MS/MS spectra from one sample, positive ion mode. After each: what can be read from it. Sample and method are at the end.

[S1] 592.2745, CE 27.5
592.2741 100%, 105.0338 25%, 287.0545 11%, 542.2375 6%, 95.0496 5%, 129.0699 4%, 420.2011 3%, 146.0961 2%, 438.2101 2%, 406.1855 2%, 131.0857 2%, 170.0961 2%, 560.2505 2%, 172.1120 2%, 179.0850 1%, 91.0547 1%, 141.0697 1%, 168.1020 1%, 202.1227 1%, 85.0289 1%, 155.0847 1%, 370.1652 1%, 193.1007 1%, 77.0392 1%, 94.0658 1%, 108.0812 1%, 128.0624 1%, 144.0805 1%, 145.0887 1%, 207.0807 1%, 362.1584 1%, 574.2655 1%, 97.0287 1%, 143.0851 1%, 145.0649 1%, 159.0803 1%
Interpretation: C30H42NO11+; most likely C30H41NO11 as [M+H]+. No structure assigned. Class: Prenol lipids. (p = 0.96).
Peak assignments: 592.2741: C30H42NO11+ precursor | 574.2655: C30H40NO10+ (loss of H2O) | 560.2505: C29H38NO10+ (loss of CH4O) | 542.2375: C29H36NO9+ (loss of CH6O2) | 420.2011: C22H30NO7+ | 406.1855: C21H28NO7+ | 370.1652: C21H24NO5+ | 287.0545: C15H11O6+ | 207.0807: C15H11O+ | 202.1227: C13H16NO+ | 193.1007: C15H13+ | 179.0850: C14H11+ | 172.1120: C12H14N+ | 170.0961: C12H12N+ | 168.1020: C9H14NO2+ | 155.0847: C12H11+ | 146.0961: C10H12N+ | 144.0805: C10H10N+ | 141.0697: C11H9+ | 131.0857: C10H11+ | 129.0699: C10H9+ | 108.0812: C7H10N+ | 105.0338: C7H5O+ | 95.0496: C6H7O+ | 94.0658: C6H8N+ | 91.0547: C7H7+ | 85.0289: C4H5O2+ | 77.0392: C6H5+

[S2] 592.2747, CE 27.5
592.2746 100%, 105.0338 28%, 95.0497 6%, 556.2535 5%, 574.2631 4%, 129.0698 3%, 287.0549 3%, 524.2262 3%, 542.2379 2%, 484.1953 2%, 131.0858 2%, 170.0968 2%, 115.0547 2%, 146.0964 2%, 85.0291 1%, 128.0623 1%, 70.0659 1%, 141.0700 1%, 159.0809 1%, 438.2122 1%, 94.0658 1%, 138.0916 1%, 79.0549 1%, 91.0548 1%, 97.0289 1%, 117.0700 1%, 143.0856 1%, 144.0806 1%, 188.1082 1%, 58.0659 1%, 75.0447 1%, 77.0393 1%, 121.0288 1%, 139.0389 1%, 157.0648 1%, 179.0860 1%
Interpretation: C30H42NO11+; most likely C30H41NO11 as [M+H]+. No structure assigned. Class: Prenol lipids. (p = 0.95).
Peak assignments: 592.2746: C30H42NO11+ precursor | 574.2631: C30H40NO10+ (loss of H2O) | 556.2535: C30H38NO9+ (loss of 2 H2O) | 542.2379: C29H36NO9+ (loss of CH6O2) | 438.2122: C22H32NO8+ | 287.0549: C15H11O6+ | 170.0968: C12H12N+ | 159.0809: C11H11O+ | 146.0964: C10H12N+ | 144.0806: C10H10N+ | 143.0856: C11H11+ | 141.0700: C11H9+ | 138.0916: C8H12NO+ | 131.0858: C10H11+ | 129.0698: C10H9+ | 117.0700: C9H9+ | 115.0547: C9H7+ | 105.0338: C7H5O+ | 97.0289: C5H5O2+ | 95.0497: C6H7O+ | 94.0658: C6H8N+ | 91.0548: C7H7+ | 85.0291: C4H5O2+ | 79.0549: C6H7+ | 70.0659: C4H8N+

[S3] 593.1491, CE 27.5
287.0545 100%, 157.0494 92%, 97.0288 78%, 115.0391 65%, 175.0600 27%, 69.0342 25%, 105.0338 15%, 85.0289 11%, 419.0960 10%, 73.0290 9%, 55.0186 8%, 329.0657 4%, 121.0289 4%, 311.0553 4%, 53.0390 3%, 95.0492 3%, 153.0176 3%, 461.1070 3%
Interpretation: C27H29O15+; most likely C27H28O15 as [M+H]+. No structure assigned. Class: Flavonoids. (p = 0.87).
Peak assignments: 419.0960: C20H19O10+ | 287.0545: C15H11O6+ | 175.0600: C7H11O5+ | 157.0494: C7H9O4+ | 115.0391: C5H7O3+ | 105.0338: C7H5O+ | 97.0288: C5H5O2+ | 85.0289: C4H5O2+ | 73.0290: C3H5O2+ | 69.0342: C4H5O+ | 55.0186: C3H3O+

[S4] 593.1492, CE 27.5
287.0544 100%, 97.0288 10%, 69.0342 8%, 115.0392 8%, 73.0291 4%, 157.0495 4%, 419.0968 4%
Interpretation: C27H29O15+; most likely C27H28O15 as [M+H]+. No structure assigned. Class: Flavonoids. (p = 0.96).
Peak assignments: 287.0544: C15H11O6+ | 115.0392: C5H7O3+ | 97.0288: C5H5O2+ | 73.0291: C3H5O2+ | 69.0342: C4H5O+

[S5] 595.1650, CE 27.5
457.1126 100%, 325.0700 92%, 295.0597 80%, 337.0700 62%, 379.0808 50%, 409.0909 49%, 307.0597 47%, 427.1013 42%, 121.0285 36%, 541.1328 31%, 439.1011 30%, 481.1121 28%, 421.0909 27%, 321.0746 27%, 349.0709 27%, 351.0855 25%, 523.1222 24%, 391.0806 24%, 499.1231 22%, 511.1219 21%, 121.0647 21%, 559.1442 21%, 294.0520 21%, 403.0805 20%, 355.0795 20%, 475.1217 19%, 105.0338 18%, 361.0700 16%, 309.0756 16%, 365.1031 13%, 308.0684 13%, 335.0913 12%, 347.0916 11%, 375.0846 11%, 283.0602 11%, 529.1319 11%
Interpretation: Vicenin 2, C27H30O15, [M+H]+, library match (level 2). SMILES O=c1cc(-c2ccc(O)cc2)oc2c(C3OC(CO)C(O)C(O)C3O)c(O)c(C3OC(CO)C(O)C(O)C3O)c(O)c12 The isomer 5,7-dihydroxy-3-(4-hydroxyphenyl)-6,8-bis[3,4,5-trihydroxy-6-(hydroxymethyl)oxan-2-yl]chromen-4-one (O=c1c(-c2ccc(O)cc2)coc2c(C3OC(CO)C(O)C(O)C3O)c(O)c(C3OC(CO)C(O)C(O)C3O)c(O)c12) fits about as well. Compound class: Phenylpropanoids and polyketides > Flavonoids.
Peak assignments: 559.1442: C27H27O13+ (loss of 2 H2O) | 541.1328: C27H25O12+ (loss of 3 H2O) | 523.1222: C27H23O11+ (loss of H8O4) | 511.1219: C26H23O11+ (loss of CH8O4) | 499.1231: C25H23O11+ (loss of C2H8O4) | 481.1121: C25H21O10+ | 457.1126: C23H21O10+ | 427.1013: C22H19O9+ | 365.1031: C21H17O6+ | 351.0855: C20H15O6+ | 337.0700: C19H13O6+ | 335.0913: C20H15O5+ | 325.0700: C18H13O6+ | 321.0746: C19H13O5+ | 309.0756: C18H13O5+ | 308.0684: C18H12O5+• | 307.0597: C18H11O5+ | 295.0597: C17H11O5+ | 294.0520: C17H10O5+• | 283.0602: C16H11O5+ | 121.0285: C7H5O2+

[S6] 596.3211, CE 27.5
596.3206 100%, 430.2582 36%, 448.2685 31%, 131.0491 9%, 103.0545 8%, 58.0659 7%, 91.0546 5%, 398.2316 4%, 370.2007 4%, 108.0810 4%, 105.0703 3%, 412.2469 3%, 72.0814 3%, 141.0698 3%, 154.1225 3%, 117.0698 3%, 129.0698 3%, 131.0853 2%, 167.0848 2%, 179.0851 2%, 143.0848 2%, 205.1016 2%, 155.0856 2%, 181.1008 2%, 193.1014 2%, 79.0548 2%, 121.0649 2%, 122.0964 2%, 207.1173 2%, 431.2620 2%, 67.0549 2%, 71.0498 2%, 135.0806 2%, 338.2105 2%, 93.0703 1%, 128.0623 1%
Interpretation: C34H46NO8+; most likely C34H45NO8 as [M+H]+. No structure assigned. Class: Prenol lipids. (p = 0.96).
Peak assignments: 596.3206: C34H46NO8+ precursor | 448.2685: C25H38NO6+ | 430.2582: C25H36NO5+ | 398.2316: C24H32NO4+ | 370.2007: C22H28NO4+ | 338.2105: C22H28NO2+ | 207.1173: C16H15+ | 205.1016: C16H13+ | 193.1014: C15H13+ | 181.1008: C14H13+ | 179.0851: C14H11+ | 167.0848: C13H11+ | 155.0856: C12H11+ | 154.1225: C9H16NO+ | 143.0848: C11H11+ | 141.0698: C11H9+ | 135.0806: C9H11O+ | 131.0853: C10H11+ | 131.0491: C9H7O+ | 129.0698: C10H9+ | 122.0964: C8H12N+ | 121.0649: C8H9O+ | 117.0698: C9H9+ | 108.0810: C7H10N+ | 105.0703: C8H9+ | 103.0545: C8H7+ | 93.0703: C7H9+ | 91.0546: C7H7+ | 79.0548: C6H7+ | 72.0814: C4H10N+ | 71.0498: C4H7O+ | 67.0549: C5H7+ | 58.0659: C3H8N+

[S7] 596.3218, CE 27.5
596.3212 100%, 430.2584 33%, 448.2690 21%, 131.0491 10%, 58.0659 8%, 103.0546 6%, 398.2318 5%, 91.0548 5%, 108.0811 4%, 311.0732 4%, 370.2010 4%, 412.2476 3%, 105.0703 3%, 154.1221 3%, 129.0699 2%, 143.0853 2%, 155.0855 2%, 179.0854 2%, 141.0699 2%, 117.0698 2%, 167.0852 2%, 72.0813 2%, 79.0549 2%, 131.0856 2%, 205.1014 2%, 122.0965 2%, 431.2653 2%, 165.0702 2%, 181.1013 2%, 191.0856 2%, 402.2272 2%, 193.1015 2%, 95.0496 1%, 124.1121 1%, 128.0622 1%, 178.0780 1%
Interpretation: C34H46NO8+; most likely C34H45NO8 as [M+H]+. No structure assigned. Class: Prenol lipids. (p = 0.96).
Peak assignments: 596.3212: C34H46NO8+ precursor | 448.2690: C25H38NO6+ | 431.2653: C22H39O8+ | 430.2584: C25H36NO5+ | 412.2476: C25H34NO4+ | 402.2272: C23H32NO5+ | 398.2318: C24H32NO4+ | 370.2010: C22H28NO4+ | 205.1014: C16H13+ | 193.1015: C15H13+ | 191.0856: C15H11+ | 181.1013: C14H13+ | 179.0854: C14H11+ | 167.0852: C13H11+ | 165.0702: C13H9+ | 155.0855: C12H11+ | 154.1221: C9H16NO+ | 143.0853: C11H11+ | 141.0699: C11H9+ | 131.0856: C10H11+ | 131.0491: C9H7O+ | 129.0699: C10H9+ | 124.1121: C8H14N+ | 122.0965: C8H12N+ | 117.0698: C9H9+ | 108.0811: C7H10N+ | 105.0703: C8H9+ | 103.0546: C8H7+ | 95.0496: C6H7O+ | 91.0548: C7H7+ | 79.0549: C6H7+ | 72.0813: C4H10N+ | 58.0659: C3H8N+

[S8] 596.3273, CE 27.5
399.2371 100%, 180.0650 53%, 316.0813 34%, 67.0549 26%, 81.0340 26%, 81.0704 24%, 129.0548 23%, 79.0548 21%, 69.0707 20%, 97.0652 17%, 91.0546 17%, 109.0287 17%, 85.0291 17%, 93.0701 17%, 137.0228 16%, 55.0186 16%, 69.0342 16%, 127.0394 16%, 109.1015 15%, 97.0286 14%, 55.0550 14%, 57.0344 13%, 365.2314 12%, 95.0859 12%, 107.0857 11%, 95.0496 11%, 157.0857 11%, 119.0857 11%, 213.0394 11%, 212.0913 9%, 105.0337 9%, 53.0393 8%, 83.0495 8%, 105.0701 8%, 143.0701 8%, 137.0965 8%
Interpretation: Composition C27H50NO13+; not identified further. (p = 0.93).
Peak assignments: 399.2371: C21H35O7+ | 316.0813: C16H14NO6+ | 213.0394: C9H9O6+ | 212.0913: C10H14NO4+ | 180.0650: C9H10NO3+ | 157.0857: C8H13O3+ | 143.0701: C7H11O3+ | 137.0965: C9H13O+ | 137.0228: C7H5O3+ | 129.0548: C6H9O3+ | 127.0394: C6H7O3+ | 119.0857: C9H11+ | 109.1015: C8H13+ | 109.0287: C6H5O2+ | 107.0857: C8H11+ | 105.0701: C8H9+ | 105.0337: C7H5O+ | 97.0652: C6H9O+ | 97.0286: C5H5O2+ | 95.0859: C7H11+ | 95.0496: C6H7O+ | 93.0701: C7H9+ | 91.0546: C7H7+ | 85.0291: C4H5O2+ | 83.0495: C5H7O+ | 81.0704: C6H9+ | 81.0340: C5H5O+ | 79.0548: C6H7+ | 69.0707: C5H9+ | 69.0342: C4H5O+ | 67.0549: C5H7+ | 57.0344: C3H5O+ | 55.0550: C4H7+ | 55.0186: C3H3O+ | 53.0393: C4H5+

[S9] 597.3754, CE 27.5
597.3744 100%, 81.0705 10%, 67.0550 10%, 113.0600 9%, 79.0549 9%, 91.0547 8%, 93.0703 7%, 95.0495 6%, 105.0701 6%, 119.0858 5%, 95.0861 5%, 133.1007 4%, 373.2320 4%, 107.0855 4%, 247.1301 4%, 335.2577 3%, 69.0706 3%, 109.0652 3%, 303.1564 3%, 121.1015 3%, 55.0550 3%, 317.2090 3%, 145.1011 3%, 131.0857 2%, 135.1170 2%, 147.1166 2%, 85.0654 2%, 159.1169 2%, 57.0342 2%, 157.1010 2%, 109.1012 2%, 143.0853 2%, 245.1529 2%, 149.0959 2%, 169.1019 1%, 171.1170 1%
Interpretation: C34H54NaO7+; most likely C34H54O7 as [M+Na]+. No structure assigned. (p = 0.91).
Peak assignments: 597.3744: C34H54NaO7+ precursor | 335.2577: C21H35O3+ | 317.2090: C18H30NaO3+ | 303.1564: C16H24NaO4+ | 247.1301: C13H20NaO3+ | 245.1529: C16H21O2+ | 171.1170: C13H15+ | 169.1019: C13H13+ | 159.1169: C12H15+ | 157.1010: C12H13+ | 149.0959: C10H13O+ | 147.1166: C11H15+ | 145.1011: C11H13+ | 143.0853: C11H11+ | 135.1170: C10H15+ | 133.1007: C10H13+ | 131.0857: C10H11+ | 121.1015: C9H13+ | 119.0858: C9H11+ | 113.0600: C6H9O2+ | 109.1012: C8H13+ | 109.0652: C7H9O+ | 107.0855: C8H11+ | 105.0701: C8H9+ | 95.0861: C7H11+ | 95.0495: C6H7O+ | 93.0703: C7H9+ | 91.0547: C7H7+ | 85.0654: C5H9O+ | 81.0705: C6H9+ | 79.0549: C6H7+ | 69.0706: C5H9+ | 67.0550: C5H7+ | 57.0342: C3H5O+ | 55.0550: C4H7+

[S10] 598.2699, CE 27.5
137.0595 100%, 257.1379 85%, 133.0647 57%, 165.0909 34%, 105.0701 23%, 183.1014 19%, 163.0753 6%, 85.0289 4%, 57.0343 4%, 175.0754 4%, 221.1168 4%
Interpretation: C25H44NO15+; most likely C25H40O15 as [M+NH4]+. No structure assigned. (p = 1.00).
Peak assignments: 257.1379: C13H21O5+ | 183.1014: C10H15O3+ | 165.0909: C10H13O2+ | 163.0753: C10H11O2+ | 137.0595: C8H9O2+ | 133.0647: C9H9O+ | 105.0701: C8H9+ | 85.0289: C4H5O2+ | 57.0343: C3H5O+

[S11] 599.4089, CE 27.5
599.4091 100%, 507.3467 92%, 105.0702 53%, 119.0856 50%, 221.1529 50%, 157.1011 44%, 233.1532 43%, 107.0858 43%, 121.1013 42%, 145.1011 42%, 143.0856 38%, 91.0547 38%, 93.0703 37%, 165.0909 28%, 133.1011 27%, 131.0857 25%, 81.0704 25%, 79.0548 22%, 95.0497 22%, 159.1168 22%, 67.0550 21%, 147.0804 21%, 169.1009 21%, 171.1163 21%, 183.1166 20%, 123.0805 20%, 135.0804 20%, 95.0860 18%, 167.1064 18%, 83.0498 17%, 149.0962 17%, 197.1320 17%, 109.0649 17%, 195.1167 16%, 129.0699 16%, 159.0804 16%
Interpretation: Composition C40H55O4+; not identified further. Class: Prenol lipids. (p = 0.96).
Peak assignments: 599.4091: C40H55O4+ precursor | 507.3467: C33H47O4+ (loss of C7H8) | 233.1532: C15H21O2+ | 221.1529: C14H21O2+ | 197.1320: C15H17+ | 195.1167: C15H15+ | 183.1166: C14H15+ | 171.1163: C13H15+ | 169.1009: C13H13+ | 167.1064: C10H15O2+ | 165.0909: C10H13O2+ | 159.1168: C12H15+ | 159.0804: C11H11O+ | 157.1011: C12H13+ | 149.0962: C10H13O+ | 147.0804: C10H11O+ | 145.1011: C11H13+ | 143.0856: C11H11+ | 135.0804: C9H11O+ | 133.1011: C10H13+ | 131.0857: C10H11+ | 129.0699: C10H9+ | 123.0805: C8H11O+ | 121.1013: C9H13+ | 119.0856: C9H11+ | 109.0649: C7H9O+ | 107.0858: C8H11+ | 105.0702: C8H9+ | 95.0860: C7H11+ | 95.0497: C6H7O+ | 93.0703: C7H9+ | 91.0547: C7H7+ | 83.0498: C5H7O+ | 81.0704: C6H9+ | 79.0548: C6H7+ | 67.0550: C5H7+

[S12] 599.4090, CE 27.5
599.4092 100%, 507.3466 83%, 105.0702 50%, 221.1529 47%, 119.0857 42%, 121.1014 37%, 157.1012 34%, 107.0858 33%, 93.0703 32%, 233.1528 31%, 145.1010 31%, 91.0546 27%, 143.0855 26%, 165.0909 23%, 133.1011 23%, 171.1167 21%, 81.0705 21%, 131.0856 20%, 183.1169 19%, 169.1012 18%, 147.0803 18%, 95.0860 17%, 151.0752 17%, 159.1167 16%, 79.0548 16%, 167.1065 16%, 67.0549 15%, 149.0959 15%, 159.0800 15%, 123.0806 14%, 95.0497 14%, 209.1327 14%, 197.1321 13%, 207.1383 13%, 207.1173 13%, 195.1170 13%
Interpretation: Composition C40H55O4+; not identified further. Class: Prenol lipids. (p = 0.96).
Peak assignments: 599.4092: C40H55O4+ precursor | 507.3466: C33H47O4+ (loss of C7H8) | 233.1528: C15H21O2+ | 221.1529: C14H21O2+ | 209.1327: C16H17+ | 207.1383: C13H19O2+ | 207.1173: C16H15+ | 197.1321: C15H17+ | 195.1170: C15H15+ | 183.1169: C14H15+ | 171.1167: C13H15+ | 169.1012: C13H13+ | 167.1065: C10H15O2+ | 165.0909: C10H13O2+ | 159.1167: C12H15+ | 159.0800: C11H11O+ | 157.1012: C12H13+ | 151.0752: C9H11O2+ | 149.0959: C10H13O+ | 147.0803: C10H11O+ | 145.1010: C11H13+ | 143.0855: C11H11+ | 133.1011: C10H13+ | 131.0856: C10H11+ | 123.0806: C8H11O+ | 121.1014: C9H13+ | 119.0857: C9H11+ | 107.0858: C8H11+ | 105.0702: C8H9+ | 95.0860: C7H11+ | 95.0497: C6H7O+ | 93.0703: C7H9+ | 91.0546: C7H7+ | 81.0705: C6H9+ | 79.0548: C6H7+ | 67.0549: C5H7+

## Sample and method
Species named by the depositors: Aconitum carmichaelii
Mass spectrometer: Q Exactive
Project: Reference metabolome of Aconitum carmichaelii, several tissues, redundant spectra removed
